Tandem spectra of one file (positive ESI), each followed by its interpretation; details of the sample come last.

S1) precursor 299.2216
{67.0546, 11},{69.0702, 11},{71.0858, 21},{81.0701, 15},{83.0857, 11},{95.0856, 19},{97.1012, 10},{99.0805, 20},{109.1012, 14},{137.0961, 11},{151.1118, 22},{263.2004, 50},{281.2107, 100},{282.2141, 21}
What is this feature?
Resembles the [M+H-H2O]+ spectrum of FA 18:1;O2 (m/z 297.2424); the precursor differs by +O -CH2. Ion formula C17H31O4+. The scaffold is a hypothesis. It comes off at 3.8 min.
Peak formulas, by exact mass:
m/z 67.0546 C5H7+
m/z 69.0702 C5H9+
m/z 71.0858 C5H11+
m/z 81.0701 C6H9+
m/z 83.0857 C6H11+
m/z 95.0856 C7H11+
m/z 97.1012 C7H13+
m/z 99.0805 C6H11O+
m/z 109.1012 C8H13+ loss of C9H18O4
m/z 137.0961 C9H13O+ loss of C8H18O3
m/z 151.1118 C10H15O+ loss of C7H16O3
m/z 263.2004 C17H27O2+ loss of 2 H2O
m/z 281.2107 C17H29O3+ loss of H2O

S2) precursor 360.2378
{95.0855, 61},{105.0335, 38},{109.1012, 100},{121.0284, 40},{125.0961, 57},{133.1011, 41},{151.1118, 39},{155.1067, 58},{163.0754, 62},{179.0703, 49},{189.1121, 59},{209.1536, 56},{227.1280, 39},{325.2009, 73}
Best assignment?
Composition C18H34NO6+; not identified further. It comes off at 3.8 min.
Peak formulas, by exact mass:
m/z 95.0855 C7H11+
m/z 105.0335 C7H5O+
m/z 109.1012 C8H13+
m/z 121.0284 C7H5O2+
m/z 133.1011 C10H13+
m/z 151.1118 C10H15O+
m/z 155.1067 C9H15O2+
m/z 163.0754 C10H11O2+ loss of C8H23NO4
m/z 179.0703 C10H11O3+ loss of C8H23NO3
m/z 189.1121 C9H17O4+ loss of C9H17NO2
m/z 209.1536 C13H21O2+ loss of C5H13NO4
m/z 227.1280 C12H19O4+ loss of C6H15NO2
m/z 325.2009 C18H29O5+ loss of H2O + NH3

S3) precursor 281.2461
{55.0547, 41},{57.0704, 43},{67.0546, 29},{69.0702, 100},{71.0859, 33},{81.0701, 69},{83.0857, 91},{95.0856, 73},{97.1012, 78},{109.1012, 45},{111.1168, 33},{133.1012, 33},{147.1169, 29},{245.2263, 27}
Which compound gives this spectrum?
Composition C18H33O2+; not identified further. It comes off at 3.8 min.
Peak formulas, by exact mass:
m/z 55.0547 C4H7+
m/z 57.0704 C4H9+
m/z 67.0546 C5H7+
m/z 69.0702 C5H9+
m/z 71.0859 C5H11+
m/z 81.0701 C6H9+
m/z 83.0857 C6H11+ loss of C12H22O2
m/z 95.0856 C7H11+ loss of C11H22O2
m/z 97.1012 C7H13+ loss of C11H20O2
m/z 109.1012 C8H13+ loss of C10H20O2
m/z 111.1168 C8H15+ loss of C10H18O2
m/z 133.1012 C10H13+ loss of C8H20O2
m/z 147.1169 C11H15+ loss of C7H18O2
m/z 245.2263 C18H29+ loss of 2 H2O

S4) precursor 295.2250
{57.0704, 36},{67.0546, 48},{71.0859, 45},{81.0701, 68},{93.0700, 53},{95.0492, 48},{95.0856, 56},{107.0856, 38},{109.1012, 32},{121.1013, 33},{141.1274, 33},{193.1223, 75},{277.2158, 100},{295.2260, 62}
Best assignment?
Composition C18H31O3+; not identified further. It comes off at 3.8 min.
Peak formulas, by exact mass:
m/z 57.0704 C4H9+
m/z 67.0546 C5H7+
m/z 71.0859 C5H11+
m/z 81.0701 C6H9+
m/z 93.0700 C7H9+
m/z 95.0492 C6H7O+
m/z 95.0856 C7H11+
m/z 107.0856 C8H11+ loss of C10H20O3
m/z 109.1012 C8H13+ loss of C10H18O3
m/z 141.1274 C9H17O+ loss of C9H14O2
m/z 193.1223 C12H17O2+ loss of C6H14O
m/z 277.2158 C18H29O2+ loss of H2O
m/z 295.2260 C18H31O3+ (precursor)

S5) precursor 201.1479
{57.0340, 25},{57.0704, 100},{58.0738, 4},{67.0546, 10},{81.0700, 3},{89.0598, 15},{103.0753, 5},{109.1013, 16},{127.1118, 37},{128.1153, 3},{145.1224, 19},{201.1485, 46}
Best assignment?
Composition C11H21O3+; not identified further. It comes off at 3.8 min.
Peak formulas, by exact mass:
m/z 57.0340 C3H5O+ loss of C8H16O2
m/z 57.0704 C4H9+ loss of C7H12O3
m/z 67.0546 C5H7+ loss of C6H14O3
m/z 103.0753 C5H11O2+ loss of C6H10O
m/z 109.1013 C8H13+ loss of C3H8O3
m/z 127.1118 C8H15O+ loss of C3H6O2
m/z 145.1224 C8H17O2+ loss of C3H4O
m/z 201.1485 C11H21O3+ (precursor)

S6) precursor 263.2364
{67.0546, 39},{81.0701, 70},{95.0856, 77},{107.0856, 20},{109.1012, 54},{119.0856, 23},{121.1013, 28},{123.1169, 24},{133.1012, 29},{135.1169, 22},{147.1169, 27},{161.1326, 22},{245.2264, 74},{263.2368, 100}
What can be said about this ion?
Composition C18H31O+; not identified further. It comes off at 3.9 min.
Peak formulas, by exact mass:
m/z 67.0546 C5H7+ loss of C13H24O
m/z 81.0701 C6H9+ loss of C12H22O
m/z 95.0856 C7H11+ loss of C11H20O
m/z 107.0856 C8H11+ loss of C10H20O
m/z 109.1012 C8H13+ loss of C10H18O
m/z 119.0856 C9H11+ loss of C9H20O
m/z 123.1169 C9H15+ loss of C9H16O
m/z 133.1012 C10H13+ loss of C8H18O
m/z 135.1169 C10H15+ loss of C8H16O
m/z 147.1169 C11H15+ loss of C7H16O
m/z 161.1326 C12H17+ loss of C6H14O
m/z 245.2264 C18H29+ loss of H2O
m/z 263.2368 C18H31O+ (precursor)

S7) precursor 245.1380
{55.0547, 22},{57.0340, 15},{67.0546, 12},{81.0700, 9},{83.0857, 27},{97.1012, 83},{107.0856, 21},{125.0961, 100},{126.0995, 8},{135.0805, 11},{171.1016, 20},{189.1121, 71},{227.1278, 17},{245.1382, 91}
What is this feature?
Composition C12H21O5+; not identified further. May be an in-source fragment. It comes off at 3.9 min.
Peak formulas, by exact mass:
m/z 55.0547 C4H7+ loss of C8H14O5
m/z 57.0340 C3H5O+ loss of C9H16O4
m/z 67.0546 C5H7+ loss of C7H14O5
m/z 81.0700 C6H9+ loss of C6H12O5
m/z 83.0857 C6H11+ loss of C6H10O5
m/z 97.1012 C7H13+ loss of C5H8O5
m/z 107.0856 C8H11+ loss of C4H10O5
m/z 135.0805 C9H11O+ loss of C3H10O4
m/z 171.1016 C9H15O3+ loss of C3H6O2
m/z 189.1121 C9H17O4+ loss of C3H4O
m/z 227.1278 C12H19O4+ loss of H2O
m/z 245.1382 C12H21O5+ (precursor)

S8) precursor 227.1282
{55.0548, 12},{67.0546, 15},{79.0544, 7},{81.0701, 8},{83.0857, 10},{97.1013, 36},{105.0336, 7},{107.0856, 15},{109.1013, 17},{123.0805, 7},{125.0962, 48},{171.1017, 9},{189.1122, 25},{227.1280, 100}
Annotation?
Composition C12H19O4+; not identified further. May be an in-source fragment. It comes off at 3.9 min.
Peak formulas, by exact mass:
m/z 55.0548 C4H7+ loss of C8H12O4
m/z 67.0546 C5H7+ loss of C7H12O4
m/z 79.0544 C6H7+ loss of C6H12O4
m/z 81.0701 C6H9+ loss of C6H10O4
m/z 83.0857 C6H11+ loss of C6H8O4
m/z 97.1013 C7H13+ loss of C5H6O4
m/z 105.0336 C7H5O+ loss of C5H14O3
m/z 107.0856 C8H11+ loss of C4H8O4
m/z 109.1013 C8H13+ loss of C4H6O4
m/z 171.1017 C9H15O3+ loss of C3H4O
m/z 189.1122 C9H17O4+ loss of C3H2
m/z 227.1280 C12H19O4+ (precursor)

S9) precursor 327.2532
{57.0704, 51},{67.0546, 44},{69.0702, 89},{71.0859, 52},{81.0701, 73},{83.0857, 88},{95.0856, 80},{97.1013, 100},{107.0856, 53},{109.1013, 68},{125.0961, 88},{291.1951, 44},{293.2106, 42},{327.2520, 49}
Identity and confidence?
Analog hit: FA 18:1 | [M+H]+ | delta +43.9898 | +CO2. Formula C19H34O4, [M+H]+. The scaffold is a hypothesis. It comes off at 3.9 min.
Peak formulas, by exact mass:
m/z 57.0704 C4H9+
m/z 67.0546 C5H7+
m/z 69.0702 C5H9+
m/z 71.0859 C5H11+
m/z 81.0701 C6H9+
m/z 83.0857 C6H11+
m/z 95.0856 C7H11+
m/z 97.1013 C7H13+
m/z 107.0856 C8H11+
m/z 109.1013 C8H13+
m/z 327.2520 C19H35O4+ (precursor)

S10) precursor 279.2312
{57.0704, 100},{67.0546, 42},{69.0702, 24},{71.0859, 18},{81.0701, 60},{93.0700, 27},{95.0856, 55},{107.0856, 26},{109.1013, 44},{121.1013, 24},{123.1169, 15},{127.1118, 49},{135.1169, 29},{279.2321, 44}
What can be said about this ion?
Composition C18H31O2+; not identified further. It comes off at 3.9 min.
Peak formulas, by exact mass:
m/z 57.0704 C4H9+
m/z 67.0546 C5H7+
m/z 69.0702 C5H9+
m/z 71.0859 C5H11+
m/z 81.0701 C6H9+ loss of C12H22O2
m/z 93.0700 C7H9+ loss of C11H22O2
m/z 95.0856 C7H11+ loss of C11H20O2
m/z 107.0856 C8H11+ loss of C10H20O2
m/z 109.1013 C8H13+ loss of C10H18O2
m/z 123.1169 C9H15+ loss of C9H16O2
m/z 127.1118 C8H15O+ loss of C10H16O
m/z 135.1169 C10H15+ loss of C8H16O2
m/z 279.2321 C18H31O2+ (precursor)

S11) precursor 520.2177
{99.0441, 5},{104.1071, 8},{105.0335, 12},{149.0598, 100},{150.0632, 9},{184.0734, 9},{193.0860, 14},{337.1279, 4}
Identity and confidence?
Ion C26H34NO10+, likely [M+NH4]+ of C26H30O10; structure open. Class: Benzene and substituted derivatives. It comes off at 3.9 min.
Peak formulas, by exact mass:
m/z 99.0441 C5H7O2+
m/z 105.0335 C7H5O+
m/z 149.0598 C9H9O2+
m/z 193.0860 C11H13O3+
Structure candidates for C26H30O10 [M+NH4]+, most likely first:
O=C(CCC(=O)OCCOCCOC(=O)c1ccccc1)OCCOCCOC(=O)c1ccccc1 (in silico) 23%
not listed 77%

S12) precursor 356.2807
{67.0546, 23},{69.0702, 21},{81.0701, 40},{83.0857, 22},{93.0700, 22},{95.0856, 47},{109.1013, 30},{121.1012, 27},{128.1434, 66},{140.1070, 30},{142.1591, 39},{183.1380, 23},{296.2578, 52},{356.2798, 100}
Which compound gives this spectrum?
Tentative composition C20H38NO4+. It comes off at 3.9 min.
Peak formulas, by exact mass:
m/z 67.0546 C5H7+
m/z 69.0702 C5H9+
m/z 81.0701 C6H9+
m/z 83.0857 C6H11+
m/z 93.0700 C7H9+
m/z 95.0856 C7H11+
m/z 109.1013 C8H13+
m/z 128.1434 C8H18N+
m/z 140.1070 C8H14NO+
m/z 142.1591 C9H20N+
m/z 183.1380 C11H19O2+ loss of C9H19NO2
m/z 296.2578 C18H34NO2+ loss of C2H4O2
m/z 356.2798 C20H38NO4+ (precursor)

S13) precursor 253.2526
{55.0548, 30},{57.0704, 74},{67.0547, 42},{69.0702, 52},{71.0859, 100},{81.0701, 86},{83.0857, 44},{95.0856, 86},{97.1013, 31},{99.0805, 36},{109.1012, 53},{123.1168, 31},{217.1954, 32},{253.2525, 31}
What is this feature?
Composition C17H33O+; not identified further. It comes off at 3.9 min.
Peak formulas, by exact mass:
m/z 55.0548 C4H7+ loss of C13H26O
m/z 57.0704 C4H9+ loss of C13H24O
m/z 67.0547 C5H7+ loss of C12H26O
m/z 69.0702 C5H9+ loss of C12H24O
m/z 71.0859 C5H11+ loss of C12H22O
m/z 81.0701 C6H9+ loss of C11H24O
m/z 83.0857 C6H11+ loss of C11H22O
m/z 95.0856 C7H11+ loss of C10H22O
m/z 97.1013 C7H13+ loss of C10H20O
m/z 99.0805 C6H11O+ loss of C11H22
m/z 109.1012 C8H13+ loss of C9H20O
m/z 123.1168 C9H15+ loss of C8H18O
m/z 253.2525 C17H33O+ (precursor)

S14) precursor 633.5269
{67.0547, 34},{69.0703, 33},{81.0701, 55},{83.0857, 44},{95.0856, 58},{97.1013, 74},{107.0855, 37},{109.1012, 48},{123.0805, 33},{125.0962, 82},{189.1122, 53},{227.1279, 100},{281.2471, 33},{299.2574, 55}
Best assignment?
Composition C36H73O8+; not identified further. It comes off at 4.0 min.
Peak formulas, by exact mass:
m/z 67.0547 C5H7+
m/z 69.0703 C5H9+
m/z 81.0701 C6H9+
m/z 83.0857 C6H11+
m/z 95.0856 C7H11+
m/z 97.1013 C7H13+
m/z 107.0855 C8H11+
m/z 109.1012 C8H13+
m/z 189.1122 C9H17O4+
m/z 227.1279 C12H19O4+
m/z 281.2471 C18H33O2+
m/z 299.2574 C18H35O3+

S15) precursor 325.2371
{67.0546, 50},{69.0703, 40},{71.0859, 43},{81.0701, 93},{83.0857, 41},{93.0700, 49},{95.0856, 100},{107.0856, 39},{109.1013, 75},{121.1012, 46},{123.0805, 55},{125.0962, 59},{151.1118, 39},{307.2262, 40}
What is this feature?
Tentative composition C19H33O4+. It comes off at 4.0 min.
Peak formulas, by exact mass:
m/z 67.0546 C5H7+
m/z 69.0703 C5H9+
m/z 71.0859 C5H11+
m/z 81.0701 C6H9+
m/z 83.0857 C6H11+
m/z 93.0700 C7H9+
m/z 95.0856 C7H11+
m/z 107.0856 C8H11+
m/z 109.1013 C8H13+
m/z 151.1118 C10H15O+ loss of C9H18O3
m/z 307.2262 C19H31O3+ loss of H2O

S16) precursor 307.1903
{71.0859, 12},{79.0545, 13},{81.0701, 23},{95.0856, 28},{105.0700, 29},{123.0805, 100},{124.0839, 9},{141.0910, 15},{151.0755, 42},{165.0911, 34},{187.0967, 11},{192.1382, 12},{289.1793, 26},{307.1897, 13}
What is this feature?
Composition C18H27O4+; not identified further. It comes off at 4.0 min.
Peak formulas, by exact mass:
m/z 71.0859 C5H11+
m/z 79.0545 C6H7+
m/z 81.0701 C6H9+
m/z 95.0856 C7H11+
m/z 105.0700 C8H9+
m/z 141.0910 C8H13O2+ loss of C10H14O2
m/z 151.0755 C9H11O2+ loss of C9H16O2
m/z 165.0911 C10H13O2+ loss of C8H14O2
m/z 187.0967 C9H15O4+ loss of C9H12
m/z 289.1793 C18H25O3+ loss of H2O
m/z 307.1897 C18H27O4+ (precursor)

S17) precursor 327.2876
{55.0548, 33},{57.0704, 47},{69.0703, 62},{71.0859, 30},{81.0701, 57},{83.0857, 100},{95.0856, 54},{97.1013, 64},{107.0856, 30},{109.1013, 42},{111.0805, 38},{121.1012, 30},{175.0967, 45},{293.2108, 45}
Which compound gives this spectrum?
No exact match. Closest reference: FA 18:1 ([M+H]+ 283.2632), shifted by +44.0262 (+C2H4O). Ion C20H39O3+, neutral C20H38O3. Treat the relationship as a lead only. It comes off at 4.0 min.
Peak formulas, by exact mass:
m/z 55.0548 C4H7+
m/z 57.0704 C4H9+
m/z 69.0703 C5H9+
m/z 71.0859 C5H11+
m/z 81.0701 C6H9+
m/z 83.0857 C6H11+
m/z 95.0856 C7H11+
m/z 97.1013 C7H13+
m/z 107.0856 C8H11+
m/z 109.1013 C8H13+
m/z 111.0805 C7H11O+

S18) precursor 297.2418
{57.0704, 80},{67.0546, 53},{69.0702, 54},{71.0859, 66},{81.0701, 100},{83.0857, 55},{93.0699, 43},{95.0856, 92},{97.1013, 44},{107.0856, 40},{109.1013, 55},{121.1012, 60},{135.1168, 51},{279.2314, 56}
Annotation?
Composition C18H33O3+; not identified further. It comes off at 4.0 min.
Peak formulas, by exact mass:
m/z 57.0704 C4H9+
m/z 67.0546 C5H7+
m/z 69.0702 C5H9+
m/z 71.0859 C5H11+
m/z 81.0701 C6H9+
m/z 83.0857 C6H11+
m/z 93.0699 C7H9+
m/z 95.0856 C7H11+
m/z 97.1013 C7H13+
m/z 107.0856 C8H11+ loss of C10H22O3
m/z 109.1013 C8H13+ loss of C10H20O3
m/z 135.1168 C10H15+ loss of C8H18O3
m/z 279.2314 C18H31O2+ loss of H2O

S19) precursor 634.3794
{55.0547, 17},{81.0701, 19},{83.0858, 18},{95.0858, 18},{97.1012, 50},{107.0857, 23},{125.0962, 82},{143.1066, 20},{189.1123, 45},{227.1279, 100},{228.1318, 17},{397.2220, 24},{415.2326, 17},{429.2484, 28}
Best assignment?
Ion C31H56NO12+, likely [M+NH4]+ of C31H52O12; structure open. It comes off at 4.0 min.
Peak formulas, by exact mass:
m/z 55.0547 C4H7+
m/z 81.0701 C6H9+
m/z 83.0858 C6H11+
m/z 95.0858 C7H11+
m/z 97.1012 C7H13+
m/z 107.0857 C8H11+
m/z 143.1066 C8H15O2+
m/z 189.1123 C9H17O4+
m/z 227.1279 C12H19O4+
m/z 397.2220 C21H33O7+
m/z 415.2326 C21H35O8+
m/z 429.2484 C22H37O8+

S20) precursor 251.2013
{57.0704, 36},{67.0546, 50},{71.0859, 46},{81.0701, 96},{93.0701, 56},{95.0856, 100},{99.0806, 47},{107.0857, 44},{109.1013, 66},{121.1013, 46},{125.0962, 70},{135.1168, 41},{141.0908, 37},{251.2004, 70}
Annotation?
Composition C16H27O2+; not identified further. It comes off at 4.0 min.
Peak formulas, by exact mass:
m/z 57.0704 C4H9+ loss of C12H18O2
m/z 67.0546 C5H7+ loss of C11H20O2
m/z 71.0859 C5H11+ loss of C11H16O2
m/z 81.0701 C6H9+ loss of C10H18O2
m/z 93.0701 C7H9+ loss of C9H18O2
m/z 95.0856 C7H11+ loss of C9H16O2
m/z 99.0806 C6H11O+ loss of C10H16O
m/z 107.0857 C8H11+ loss of C8H16O2
m/z 109.1013 C8H13+ loss of C8H14O2
m/z 135.1168 C10H15+ loss of C6H12O2
m/z 141.0908 C8H13O2+ loss of C8H14
m/z 251.2004 C16H27O2+ (precursor)

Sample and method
Sample origin: Homo sapiens
Mass spectrometer: Q Exactive
Material: arm skin swab
Extract: ethanol-water (9:1)
Time: day 5
Method: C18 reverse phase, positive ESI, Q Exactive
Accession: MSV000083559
